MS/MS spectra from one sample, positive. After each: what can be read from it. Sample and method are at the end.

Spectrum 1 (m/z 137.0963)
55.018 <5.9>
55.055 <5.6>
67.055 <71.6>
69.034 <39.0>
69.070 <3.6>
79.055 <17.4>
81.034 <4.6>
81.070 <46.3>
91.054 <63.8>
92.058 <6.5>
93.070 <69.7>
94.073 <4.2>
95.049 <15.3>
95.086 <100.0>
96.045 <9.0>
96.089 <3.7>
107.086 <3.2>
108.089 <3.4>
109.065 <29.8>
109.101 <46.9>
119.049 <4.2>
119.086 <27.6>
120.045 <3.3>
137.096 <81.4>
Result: The ion is C9H13O+. Estimated probability 1.00. RT 3.1 min.
Annotated peaks: 137.096 = precursor; 119.086 = C9H11+ (loss of H2O); 109.101 = C8H13+ (loss of CO); 109.065 = C7H9O+ (loss of C2H4); 95.086 = C7H11+ (loss of C2H2O); 95.049 = C6H7O+ (loss of C3H6); 93.070 = C7H9+ (loss of C2H4O); 91.054 = C7H7+ (loss of C2H6O); 81.070 = C6H9+ (loss of C3H4O); 81.034 = C5H5O+ (loss of C4H8); 79.055 = C6H7+ (loss of C3H6O); 69.034 = C4H5O+ (loss of C5H8); 67.055 = C5H7+ (loss of C4H6O); 55.055 = C4H7+ (loss of C5H6O); 55.018 = C3H3O+ (loss of C6H10)

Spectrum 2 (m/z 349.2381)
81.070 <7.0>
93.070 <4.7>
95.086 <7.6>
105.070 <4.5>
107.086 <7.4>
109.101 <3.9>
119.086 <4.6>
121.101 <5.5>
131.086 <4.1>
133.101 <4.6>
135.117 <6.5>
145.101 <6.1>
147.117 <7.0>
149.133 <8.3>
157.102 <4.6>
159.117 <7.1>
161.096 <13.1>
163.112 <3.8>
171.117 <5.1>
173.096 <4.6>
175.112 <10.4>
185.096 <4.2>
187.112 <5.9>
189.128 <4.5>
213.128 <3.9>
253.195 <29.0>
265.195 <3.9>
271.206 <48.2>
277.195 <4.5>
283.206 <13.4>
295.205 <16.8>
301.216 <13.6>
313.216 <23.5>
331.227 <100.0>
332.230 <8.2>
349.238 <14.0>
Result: The ion is C21H33O4+. Estimated probability 1.00. RT 3.0 min.
Annotated peaks: 349.238 = precursor; 331.227 = C21H31O3+ (loss of H2O); 313.216 = C21H29O2+ (loss of 2 H2O); 301.216 = C20H29O2+ (loss of CH4O2); 295.205 = C21H27O+ (loss of 3 H2O); 283.206 = C20H27O+ (loss of CH6O3); 277.195 = C21H25+ (loss of H8O4); 271.206 = C19H27O+ (loss of C2H6O3); 253.195 = C19H25+ (loss of C2H8O4); 189.128 = C13H17O+ (loss of C8H16O3); 187.112 = C13H15O+ (loss of C8H18O3); 185.096 = C13H13O+ (loss of C8H20O3); 175.112 = C12H15O+ (loss of C9H18O3); 173.096 = C12H13O+ (loss of C9H20O3); 171.117 = C13H15+ (loss of C8H18O4); 161.096 = C11H13O+ (loss of C10H20O3); 159.117 = C12H15+ (loss of C9H18O4); 157.102 = C12H13+ (loss of C9H20O4); 149.133 = C11H17+; 147.117 = C11H15+; 145.101 = C11H13+; 135.117 = C10H15+; 133.101 = C10H13+; 131.086 = C10H11+; 121.101 = C9H13+; 119.086 = C9H11+; 107.086 = C8H11+; 105.070 = C8H9+; 95.086 = C7H11+; 93.070 = C7H9+; 81.070 = C6H9+

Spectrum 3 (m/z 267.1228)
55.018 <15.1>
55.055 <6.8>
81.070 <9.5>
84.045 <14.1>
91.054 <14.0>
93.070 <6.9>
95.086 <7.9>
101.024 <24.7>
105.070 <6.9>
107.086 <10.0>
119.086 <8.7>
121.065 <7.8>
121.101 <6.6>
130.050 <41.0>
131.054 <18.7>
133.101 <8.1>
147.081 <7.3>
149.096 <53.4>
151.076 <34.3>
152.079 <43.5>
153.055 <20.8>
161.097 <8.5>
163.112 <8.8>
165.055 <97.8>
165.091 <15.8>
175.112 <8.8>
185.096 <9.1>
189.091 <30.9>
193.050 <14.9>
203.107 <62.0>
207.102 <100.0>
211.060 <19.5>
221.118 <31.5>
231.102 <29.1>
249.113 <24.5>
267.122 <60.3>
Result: Best ion formula, uncertain: C14H19O5+. Estimated probability 0.79. RT 3.1 min.
Annotated peaks: 267.122 = precursor; 249.113 = C14H17O4+ (loss of H2O); 231.102 = C14H15O3+ (loss of 2 H2O); 221.118 = C13H17O3+ (loss of CH2O2); 211.060 = C10H11O5+ (loss of C4H8); 207.102 = C12H15O3+ (loss of C2H4O2); 203.107 = C13H15O2+ (loss of CH2O2 + H2O); 193.050 = C10H9O4+ (loss of C4H10O); 189.091 = C12H13O2+ (loss of C2H6O3); 185.096 = C13H13O+ (loss of CH6O4); 175.112 = C12H15O+ (loss of C2H4O4); 165.091 = C10H13O2+ (loss of C4H6O3); 165.055 = C9H9O3+ (loss of C5H10O2); 163.112 = C11H15O+ (loss of C3H4O4); 161.097 = C11H13O+ (loss of C3H6O4); 153.055 = C8H9O3+ (loss of C6H10O2); 151.076 = C9H11O2+ (loss of C5H8O3); 149.096 = C10H13O+ (loss of C4H6O4); 147.081 = C10H11O+ (loss of C4H8O4); 133.101 = C10H13+ (loss of C4H6O5); 121.101 = C9H13+ (loss of C5H6O5); 121.065 = C8H9O+ (loss of C6H10O4); 119.086 = C9H11+ (loss of C5H8O5); 107.086 = C8H11+ (loss of C6H8O5); 105.070 = C8H9+ (loss of C6H10O5); 101.024 = C4H5O3+ (loss of C10H14O2); 95.086 = C7H11+ (loss of C7H8O5); 93.070 = C7H9+ (loss of C7H10O5); 91.054 = C7H7+ (loss of C7H12O5); 81.070 = C6H9+ (loss of C8H10O5); 55.055 = C4H7+; 55.018 = C3H3O+

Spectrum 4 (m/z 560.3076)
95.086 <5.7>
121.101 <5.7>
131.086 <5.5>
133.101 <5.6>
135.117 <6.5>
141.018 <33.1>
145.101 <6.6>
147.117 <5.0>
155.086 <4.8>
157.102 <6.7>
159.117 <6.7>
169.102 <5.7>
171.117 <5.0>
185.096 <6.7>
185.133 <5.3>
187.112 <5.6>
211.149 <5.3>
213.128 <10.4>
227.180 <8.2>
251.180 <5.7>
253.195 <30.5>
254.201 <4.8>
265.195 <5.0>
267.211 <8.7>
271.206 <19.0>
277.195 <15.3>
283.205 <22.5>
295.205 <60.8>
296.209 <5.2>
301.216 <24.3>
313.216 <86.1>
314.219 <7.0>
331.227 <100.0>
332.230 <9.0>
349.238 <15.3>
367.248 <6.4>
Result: Ion C27H46NO11+, likely [M+NH4]+ of C27H42O11; structure open. Class: Steroids and steroid derivatives. Estimated probability 0.92. RT 3.0 min.
Chance of each structure for C27H42O11 [M+NH4]+: CC12CCC(OC3OC(C(=O)O)C(O)C(O)C3O)CC1CCC1C2C(O)CC2(C)C1CCC2(O)C(=O)CO, p=0.12; Cortolone-3-glucuronide, CC12CC(OC3OC(C(=O)O)C(O)C(O)C3O)CCC1CCC1C2C(=O)CC2(C)C1CCC2(O)C(O)CO, p=0.09; not listed, p=0.79
Annotated peaks: 367.248 = C21H35O5+ (loss of C6H11NO6); 349.238 = C21H33O4+; 331.227 = C21H31O3+; 301.216 = C20H29O2+; 295.205 = C21H27O+; 283.205 = C20H27O+; 277.195 = C21H25+; 271.206 = C19H27O+; 267.211 = C20H27+; 265.195 = C20H25+; 253.195 = C19H25+; 251.180 = C19H23+; 227.180 = C17H23+; 213.128 = C15H17O+; 211.149 = C16H19+; 187.112 = C13H15O+; 185.133 = C14H17+; 185.096 = C13H13O+; 171.117 = C13H15+; 169.102 = C13H13+; 159.117 = C12H15+; 157.102 = C12H13+; 155.086 = C12H11+; 147.117 = C11H15+; 145.101 = C11H13+; 141.018 = C6H5O4+; 135.117 = C10H15+; 133.101 = C10H13+; 131.086 = C10H11+; 121.101 = C9H13+; 95.086 = C7H11+

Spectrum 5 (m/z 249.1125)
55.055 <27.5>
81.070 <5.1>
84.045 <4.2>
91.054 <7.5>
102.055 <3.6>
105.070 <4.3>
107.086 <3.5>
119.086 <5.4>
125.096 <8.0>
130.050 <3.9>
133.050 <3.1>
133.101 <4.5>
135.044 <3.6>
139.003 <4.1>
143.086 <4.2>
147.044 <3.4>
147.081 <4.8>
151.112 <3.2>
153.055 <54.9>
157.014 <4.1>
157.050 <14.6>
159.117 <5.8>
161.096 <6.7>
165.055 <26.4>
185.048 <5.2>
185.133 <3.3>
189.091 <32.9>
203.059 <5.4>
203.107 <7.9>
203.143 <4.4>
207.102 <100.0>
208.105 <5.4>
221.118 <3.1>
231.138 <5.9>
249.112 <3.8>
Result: The ion is C14H17O4+. Estimated probability 1.00. RT 3.0 min.
Annotated peaks: 249.112 = precursor; 207.102 = C12H15O3+ (loss of C2H2O); 203.107 = C13H15O2+ (loss of CH2O2); 189.091 = C12H13O2+ (loss of C2H4O2); 165.055 = C9H9O3+ (loss of C5H8O); 161.096 = C11H13O+ (loss of C3H4O3); 159.117 = C12H15+ (loss of C2H2O4); 157.050 = C7H9O4+ (loss of C7H8); 153.055 = C8H9O3+ (loss of C6H8O); 147.081 = C10H11O+ (loss of C4H6O3); 143.086 = C11H11+ (loss of C3H6O4); 133.101 = C10H13+ (loss of C4H4O4); 125.096 = C8H13O+ (loss of C6H4O3); 119.086 = C9H11+ (loss of C5H6O4); 105.070 = C8H9+ (loss of C6H8O4); 91.054 = C7H7+ (loss of C7H10O4); 81.070 = C6H9+ (loss of C8H8O4); 55.055 = C4H7+ (loss of C10H10O4)

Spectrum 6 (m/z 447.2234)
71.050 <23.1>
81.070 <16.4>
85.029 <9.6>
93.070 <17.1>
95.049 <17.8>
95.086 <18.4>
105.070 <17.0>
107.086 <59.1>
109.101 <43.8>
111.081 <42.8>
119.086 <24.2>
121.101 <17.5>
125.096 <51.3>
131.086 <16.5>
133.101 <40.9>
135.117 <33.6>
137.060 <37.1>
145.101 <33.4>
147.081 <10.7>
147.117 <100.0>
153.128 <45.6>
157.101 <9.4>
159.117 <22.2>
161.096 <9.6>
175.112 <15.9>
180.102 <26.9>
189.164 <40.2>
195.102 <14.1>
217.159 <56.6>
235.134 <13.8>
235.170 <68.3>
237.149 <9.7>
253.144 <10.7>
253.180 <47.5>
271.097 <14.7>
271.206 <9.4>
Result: The ion is C21H35O10+. Estimated probability 0.98. RT 3.0 min.
Annotated peaks: 271.206 = C19H27O+ (loss of C2H8O9); 253.180 = C15H25O3+ (loss of C6H10O7); 253.144 = C14H21O4+ (loss of C7H14O6); 237.149 = C14H21O3+; 235.170 = C15H23O2+; 235.134 = C14H19O3+; 217.159 = C15H21O+; 195.102 = C11H15O3+; 189.164 = C14H21+; 175.112 = C12H15O+; 161.096 = C11H13O+; 159.117 = C12H15+; 157.101 = C12H13+; 153.128 = C10H17O+; 147.117 = C11H15+; 147.081 = C10H11O+; 145.101 = C11H13+; 137.060 = C8H9O2+; 135.117 = C10H15+; 133.101 = C10H13+; 131.086 = C10H11+; 125.096 = C8H13O+; 121.101 = C9H13+; 119.086 = C9H11+; 111.081 = C7H11O+; 109.101 = C8H13+; 107.086 = C8H11+; 105.070 = C8H9+; 95.086 = C7H11+; 95.049 = C6H7O+; 93.070 = C7H9+; 85.029 = C4H5O2+; 81.070 = C6H9+; 71.050 = C4H7O+

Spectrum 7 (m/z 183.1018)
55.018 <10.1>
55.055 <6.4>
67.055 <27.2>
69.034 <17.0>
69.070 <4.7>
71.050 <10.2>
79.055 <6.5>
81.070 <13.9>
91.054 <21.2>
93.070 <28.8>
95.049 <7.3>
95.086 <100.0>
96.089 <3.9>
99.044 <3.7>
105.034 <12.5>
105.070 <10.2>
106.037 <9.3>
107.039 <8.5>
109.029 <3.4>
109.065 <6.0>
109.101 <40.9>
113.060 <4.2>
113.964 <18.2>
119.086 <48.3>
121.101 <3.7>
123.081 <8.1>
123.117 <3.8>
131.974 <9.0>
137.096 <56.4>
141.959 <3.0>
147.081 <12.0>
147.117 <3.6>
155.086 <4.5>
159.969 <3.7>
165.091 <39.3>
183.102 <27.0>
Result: The ion is C10H15O3+. Estimated probability 1.00. RT 3.1 min.
Annotated peaks: 183.102 = precursor; 165.091 = C10H13O2+ (loss of H2O); 147.081 = C10H11O+ (loss of 2 H2O); 137.096 = C9H13O+ (loss of CH2O2); 123.081 = C8H11O+ (loss of C2H4O2); 119.086 = C9H11+ (loss of CH2O2 + H2O); 113.060 = C6H9O2+ (loss of C4H6O); 109.101 = C8H13+ (loss of C2H2O3); 109.065 = C7H9O+ (loss of C3H6O2); 105.070 = C8H9+ (loss of C2H6O3); 105.034 = C7H5O+ (loss of C3H10O2); 95.086 = C7H11+ (loss of C3H4O3); 95.049 = C6H7O+ (loss of C4H8O2); 93.070 = C7H9+ (loss of C3H6O3); 91.054 = C7H7+ (loss of C3H8O3); 81.070 = C6H9+ (loss of C4H6O3); 79.055 = C6H7+ (loss of C4H8O3); 71.050 = C4H7O+ (loss of C6H8O2); 69.070 = C5H9+ (loss of C5H6O3); 69.034 = C4H5O+ (loss of C6H10O2); 67.055 = C5H7+ (loss of C5H8O3); 55.055 = C4H7+ (loss of C6H8O3); 55.018 = C3H3O+ (loss of C7H12O2)

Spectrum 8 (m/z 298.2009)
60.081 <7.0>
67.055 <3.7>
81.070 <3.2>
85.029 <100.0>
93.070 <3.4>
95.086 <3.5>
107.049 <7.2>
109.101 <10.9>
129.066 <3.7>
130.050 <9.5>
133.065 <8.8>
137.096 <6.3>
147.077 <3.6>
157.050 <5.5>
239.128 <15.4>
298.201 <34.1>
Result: acylcarnitine; CAR 9:2; C16H27NO4; [M+H]+. RT 3.0 min.
Annotated peaks: 298.201 = precursor; 239.128 = C13H19O4+ (loss of C3H9N); 157.050 = C7H9O4+ (loss of C9H19N); 137.096 = C9H13O+ (loss of C7H15NO3); 133.065 = C9H9O+ (loss of C7H19NO3); 130.050 = C5H8NO3+ (loss of C11H20O); 109.101 = C8H13+ (loss of C8H15NO4); 107.049 = C7H7O+ (loss of C9H21NO3); 85.029 = C4H5O2+; 60.081 = C3H10N+

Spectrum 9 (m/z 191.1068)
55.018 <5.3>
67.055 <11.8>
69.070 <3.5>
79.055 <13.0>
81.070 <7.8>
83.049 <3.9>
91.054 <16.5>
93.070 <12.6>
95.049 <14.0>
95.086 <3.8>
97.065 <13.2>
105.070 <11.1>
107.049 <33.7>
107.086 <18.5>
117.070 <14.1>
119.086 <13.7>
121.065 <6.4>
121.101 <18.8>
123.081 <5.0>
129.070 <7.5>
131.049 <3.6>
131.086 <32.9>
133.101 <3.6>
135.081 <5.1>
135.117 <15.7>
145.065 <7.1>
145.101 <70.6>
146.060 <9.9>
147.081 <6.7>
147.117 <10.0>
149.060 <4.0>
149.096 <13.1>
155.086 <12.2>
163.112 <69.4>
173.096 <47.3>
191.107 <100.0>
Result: The ion is C12H15O2+. Estimated probability 1.00. RT 3.0 min.
Annotated peaks: 191.107 = precursor; 173.096 = C12H13O+ (loss of H2O); 163.112 = C11H15O+ (loss of CO); 155.086 = C12H11+ (loss of 2 H2O); 149.096 = C10H13O+ (loss of C2H2O); 149.060 = C9H9O2+ (loss of C3H6); 147.117 = C11H15+ (loss of CO2); 147.081 = C10H11O+ (loss of C2H4O); 145.101 = C11H13+ (loss of CH2O2); 145.065 = C10H9O+ (loss of C2H6O); 135.117 = C10H15+ (loss of C2O2); 135.081 = C9H11O+ (loss of C3H4O); 133.101 = C10H13+ (loss of C2H2O2); 131.086 = C10H11+ (loss of C2H4O2); 131.049 = C9H7O+ (loss of C3H8O); 129.070 = C10H9+ (loss of C2H6O2); 123.081 = C8H11O+ (loss of C4H4O); 121.101 = C9H13+ (loss of C3H2O2); 121.065 = C8H9O+ (loss of C4H6O); 119.086 = C9H11+ (loss of C3H4O2); 117.070 = C9H9+ (loss of C3H6O2); 107.086 = C8H11+ (loss of C4H4O2); 107.049 = C7H7O+ (loss of C5H8O); 105.070 = C8H9+ (loss of C4H6O2); 97.065 = C6H9O+ (loss of C6H6O); 95.086 = C7H11+ (loss of C5H4O2); 95.049 = C6H7O+ (loss of C6H8O); 93.070 = C7H9+ (loss of C5H6O2); 91.054 = C7H7+ (loss of C5H8O2); 83.049 = C5H7O+ (loss of C7H8O); 81.070 = C6H9+ (loss of C6H6O2); 79.055 = C6H7+ (loss of C6H8O2); 69.070 = C5H9+ (loss of C7H6O2); 67.055 = C5H7+ (loss of C7H8O2); 55.018 = C3H3O+ (loss of C9H12O)

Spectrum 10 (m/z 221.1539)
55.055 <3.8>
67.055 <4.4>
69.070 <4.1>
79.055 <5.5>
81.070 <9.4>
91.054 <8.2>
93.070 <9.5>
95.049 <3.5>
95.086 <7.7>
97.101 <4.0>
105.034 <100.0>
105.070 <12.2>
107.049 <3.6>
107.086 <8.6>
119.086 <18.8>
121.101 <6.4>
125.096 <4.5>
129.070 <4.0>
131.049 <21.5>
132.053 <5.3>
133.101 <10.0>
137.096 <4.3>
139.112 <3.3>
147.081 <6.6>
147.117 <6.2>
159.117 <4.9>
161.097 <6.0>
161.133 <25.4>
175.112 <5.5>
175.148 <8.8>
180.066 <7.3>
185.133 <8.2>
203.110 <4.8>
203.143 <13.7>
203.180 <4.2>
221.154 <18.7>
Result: The ion is C14H21O2+. Estimated probability 1.00. RT 3.0 min.
Annotated peaks: 221.154 = precursor; 203.143 = C14H19O+ (loss of H2O); 185.133 = C14H17+ (loss of 2 H2O); 175.148 = C13H19+ (loss of CH2O2); 175.112 = C12H15O+ (loss of C2H6O); 161.133 = C12H17+ (loss of C2H4O2); 161.097 = C11H13O+ (loss of C3H8O); 159.117 = C12H15+ (loss of C2H6O2); 147.117 = C11H15+ (loss of C3H6O2); 147.081 = C10H11O+ (loss of C4H10O); 137.096 = C9H13O+ (loss of C5H8O); 133.101 = C10H13+ (loss of C4H8O2); 125.096 = C8H13O+ (loss of C6H8O); 121.101 = C9H13+ (loss of C5H8O2); 119.086 = C9H11+ (loss of C5H10O2); 107.086 = C8H11+ (loss of C6H10O2); 105.070 = C8H9+ (loss of C6H12O2); 105.034 = C7H5O+ (loss of C7H16O); 95.086 = C7H11+ (loss of C7H10O2); 93.070 = C7H9+ (loss of C7H12O2); 91.054 = C7H7+ (loss of C7H14O2); 81.070 = C6H9+ (loss of C8H12O2); 79.055 = C6H7+ (loss of C8H14O2); 69.070 = C5H9+ (loss of C9H12O2); 67.055 = C5H7+ (loss of C9H14O2)

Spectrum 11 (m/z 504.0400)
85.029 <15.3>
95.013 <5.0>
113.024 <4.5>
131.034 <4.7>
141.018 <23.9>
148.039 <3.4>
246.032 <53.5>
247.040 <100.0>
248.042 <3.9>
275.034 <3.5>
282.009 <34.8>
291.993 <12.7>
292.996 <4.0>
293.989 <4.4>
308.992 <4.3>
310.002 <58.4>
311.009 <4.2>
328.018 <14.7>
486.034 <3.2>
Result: Not annotated. RT 3.0 min.

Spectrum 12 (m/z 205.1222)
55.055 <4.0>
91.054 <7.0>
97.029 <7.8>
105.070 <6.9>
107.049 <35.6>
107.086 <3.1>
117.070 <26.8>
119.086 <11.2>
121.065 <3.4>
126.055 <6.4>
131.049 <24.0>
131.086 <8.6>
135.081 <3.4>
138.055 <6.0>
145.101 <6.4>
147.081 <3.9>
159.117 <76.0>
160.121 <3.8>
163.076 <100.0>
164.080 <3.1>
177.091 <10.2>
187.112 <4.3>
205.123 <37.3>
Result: The ion is C13H17O2+. Estimated probability 0.99. RT 3.0 min.
Annotated peaks: 205.123 = precursor; 187.112 = C13H15O+ (loss of H2O); 177.091 = C11H13O2+ (loss of C2H4); 163.076 = C10H11O2+ (loss of C3H6); 159.117 = C12H15+ (loss of CH2O2); 145.101 = C11H13+ (loss of C2H4O2); 131.086 = C10H11+ (loss of C3H6O2); 131.049 = C9H7O+ (loss of C4H10O); 119.086 = C9H11+ (loss of C4H6O2); 117.070 = C9H9+ (loss of C4H8O2); 107.049 = C7H7O+ (loss of C6H10O); 105.070 = C8H9+ (loss of C5H8O2); 97.029 = C5H5O2+ (loss of C8H12); 91.054 = C7H7+ (loss of C6H10O2)

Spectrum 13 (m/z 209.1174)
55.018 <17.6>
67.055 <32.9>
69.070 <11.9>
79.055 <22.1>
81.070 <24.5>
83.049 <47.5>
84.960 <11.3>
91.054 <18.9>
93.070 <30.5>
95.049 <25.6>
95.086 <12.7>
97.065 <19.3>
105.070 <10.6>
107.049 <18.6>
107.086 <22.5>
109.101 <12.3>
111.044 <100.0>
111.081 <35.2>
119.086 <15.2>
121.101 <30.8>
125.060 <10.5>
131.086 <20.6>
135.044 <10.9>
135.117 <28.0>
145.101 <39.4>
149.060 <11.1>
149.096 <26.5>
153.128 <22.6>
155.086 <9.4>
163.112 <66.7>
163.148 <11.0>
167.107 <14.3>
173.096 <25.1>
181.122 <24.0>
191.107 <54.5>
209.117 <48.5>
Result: The ion is C12H17O3+. Estimated probability 1.00. RT 3.0 min.
Annotated peaks: 209.117 = precursor; 191.107 = C12H15O2+ (loss of H2O); 181.122 = C11H17O2+ (loss of CO); 173.096 = C12H13O+ (loss of 2 H2O); 167.107 = C10H15O2+ (loss of C2H2O); 163.112 = C11H15O+ (loss of CH2O2); 155.086 = C12H11+ (loss of 3 H2O); 153.128 = C10H17O+ (loss of C2O2); 149.096 = C10H13O+ (loss of C2H4O2); 149.060 = C9H9O2+ (loss of C3H8O); 145.101 = C11H13+ (loss of CH2O2 + H2O); 135.117 = C10H15+ (loss of C2H2O3); 135.044 = C8H7O2+ (loss of C4H10O); 131.086 = C10H11+ (loss of C2H6O3); 125.060 = C7H9O2+ (loss of C5H8O); 121.101 = C9H13+ (loss of C3H4O3); 119.086 = C9H11+ (loss of C3H6O3); 111.081 = C7H11O+ (loss of C5H6O2); 111.044 = C6H7O2+ (loss of C6H10O); 109.101 = C8H13+ (loss of C4H4O3); 107.086 = C8H11+ (loss of C4H6O3); 107.049 = C7H7O+ (loss of C5H10O2); 105.070 = C8H9+ (loss of C4H8O3); 97.065 = C6H9O+ (loss of C6H8O2); 95.086 = C7H11+ (loss of C5H6O3); 95.049 = C6H7O+ (loss of C6H10O2); 93.070 = C7H9+ (loss of C5H8O3); 91.054 = C7H7+ (loss of C5H10O3); 83.049 = C5H7O+ (loss of C7H10O2); 81.070 = C6H9+ (loss of C6H8O3); 79.055 = C6H7+ (loss of C6H10O3); 69.070 = C5H9+ (loss of C7H8O3); 67.055 = C5H7+ (loss of C7H10O3); 55.018 = C3H3O+ (loss of C9H14O2)

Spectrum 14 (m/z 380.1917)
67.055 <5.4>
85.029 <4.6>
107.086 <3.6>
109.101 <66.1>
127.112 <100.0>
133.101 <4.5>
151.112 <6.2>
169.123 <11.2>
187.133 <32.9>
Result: Ion C16H30NO9+, likely [M+NH4]+ of C16H26O9; structure open. Estimated probability 0.98. RT 3.1 min.
Annotated peaks: 187.133 = C10H19O3+ (loss of C6H11NO6); 169.123 = C10H17O2+; 151.112 = C10H15O+; 133.101 = C10H13+; 127.112 = C8H15O+; 109.101 = C8H13+; 85.029 = C4H5O2+; 67.055 = C5H7+

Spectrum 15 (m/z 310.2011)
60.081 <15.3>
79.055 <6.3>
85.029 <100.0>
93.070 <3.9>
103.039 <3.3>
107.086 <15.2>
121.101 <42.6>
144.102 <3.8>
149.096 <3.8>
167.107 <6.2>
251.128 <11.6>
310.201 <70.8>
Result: Lipid: CAR 10:3 (C17H27NO4, [M+H]+). RT 3.0 min.
Annotated peaks: 310.201 = precursor; 251.128 = C14H19O4+ (loss of C3H9N); 167.107 = C10H15O2+ (loss of C7H13NO2); 121.101 = C9H13+ (loss of C8H15NO4); 107.086 = C8H11+; 85.029 = C4H5O2+; 79.055 = C6H7+; 60.081 = C3H10N+

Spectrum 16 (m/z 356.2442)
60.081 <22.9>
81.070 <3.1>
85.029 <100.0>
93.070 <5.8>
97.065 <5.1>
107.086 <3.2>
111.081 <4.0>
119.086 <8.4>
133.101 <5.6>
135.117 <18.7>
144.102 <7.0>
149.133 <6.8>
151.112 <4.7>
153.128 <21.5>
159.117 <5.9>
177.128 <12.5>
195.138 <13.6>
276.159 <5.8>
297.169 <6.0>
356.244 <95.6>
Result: [M+H]+ of CAR 12:2;O, C19H33NO5 (rule-based lipid annotation). Only the carbons, unsaturation and extra oxygens of the chain are known. RT 3.1 min.
Annotated peaks: 356.244 = precursor; 297.169 = C16H25O5+ (loss of C3H9N); 276.159 = C16H22NO3+ (loss of C3H12O2); 195.138 = C12H19O2+ (loss of C7H15NO3); 177.128 = C12H17O+ (loss of C7H17NO4); 159.117 = C12H15+ (loss of C7H19NO5); 153.128 = C10H17O+; 151.112 = C10H15O+; 149.133 = C11H17+; 144.102 = C7H14NO2+; 135.117 = C10H15+; 133.101 = C10H13+; 119.086 = C9H11+; 97.065 = C6H9O+; 93.070 = C7H9+; 85.029 = C4H5O2+; 60.081 = C3H10N+

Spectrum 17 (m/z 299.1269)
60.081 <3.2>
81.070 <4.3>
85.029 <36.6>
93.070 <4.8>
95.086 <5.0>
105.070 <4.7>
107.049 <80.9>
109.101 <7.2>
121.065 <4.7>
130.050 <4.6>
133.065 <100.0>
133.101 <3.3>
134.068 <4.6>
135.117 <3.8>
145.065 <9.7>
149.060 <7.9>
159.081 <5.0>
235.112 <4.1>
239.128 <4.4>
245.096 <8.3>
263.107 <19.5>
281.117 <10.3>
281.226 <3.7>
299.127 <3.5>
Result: [M+H]+ of C18H18O4. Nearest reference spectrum Enterolactone, O=C1OCC(Cc2cccc(O)c2)C1Cc1cccc(O)c1; the fit is partial, so an isomer is as likely. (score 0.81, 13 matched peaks). RT 3.0 min.
Annotated peaks: 299.127 = precursor; 281.117 = C18H17O3+ (loss of H2O); 263.107 = C18H15O2+ (loss of 2 H2O); 245.096 = C18H13O+ (loss of 3 H2O); 235.112 = C17H15O+ (loss of CH2O2 + H2O); 159.081 = C11H11O+ (loss of C7H8O3); 149.060 = C9H9O2+ (loss of C9H10O2); 145.065 = C10H9O+ (loss of C8H10O3); 133.065 = C9H9O+ (loss of C9H10O3); 121.065 = C8H9O+ (loss of C10H10O3); 107.049 = C7H7O+ (loss of C11H12O3); 105.070 = C8H9+ (loss of C10H10O4)

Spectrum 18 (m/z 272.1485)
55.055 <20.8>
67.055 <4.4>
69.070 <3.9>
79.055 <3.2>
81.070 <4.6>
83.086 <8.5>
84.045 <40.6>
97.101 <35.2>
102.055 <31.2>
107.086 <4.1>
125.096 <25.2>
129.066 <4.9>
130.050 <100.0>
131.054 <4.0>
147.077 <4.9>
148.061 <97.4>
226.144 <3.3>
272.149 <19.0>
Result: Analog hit: 3-hydroxylauroyl glutamic acid | CCCCCCCCCC(O)CC(=O)NC(CCC(=O)O)C(=O)O | [M+H-H2O]+ | delta -56.0626 | -C4H8. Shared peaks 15, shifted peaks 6. That gives C13H22NO5+. Treat the relationship as a lead only. RT 3.0 min.
Annotated peaks: 272.149 = precursor; 226.144 = C12H20NO3+ (loss of CH2O2); 148.061 = C5H10NO4+ (loss of C8H12O); 130.050 = C5H8NO3+ (loss of C8H14O2); 125.096 = C8H13O+ (loss of C5H9NO4); 107.086 = C8H11+ (loss of C5H11NO5); 102.055 = C4H8NO2+ (loss of C9H14O3); 97.101 = C7H13+ (loss of C6H9NO5); 84.045 = C4H6NO+ (loss of C9H16O4); 83.086 = C6H11+ (loss of C7H11NO5); 81.070 = C6H9+ (loss of C7H13NO5); 79.055 = C6H7+ (loss of C7H15NO5); 69.070 = C5H9+; 67.055 = C5H7+; 55.055 = C4H7+

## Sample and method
Source: Homo sapiens
Instrument: Q Exactive
Sample metadata: extract: methanol; clinical group: healthy; method: C18 positive ESI, Q Exactive; material: urine
Title: Amerindians UrbanizationGradient
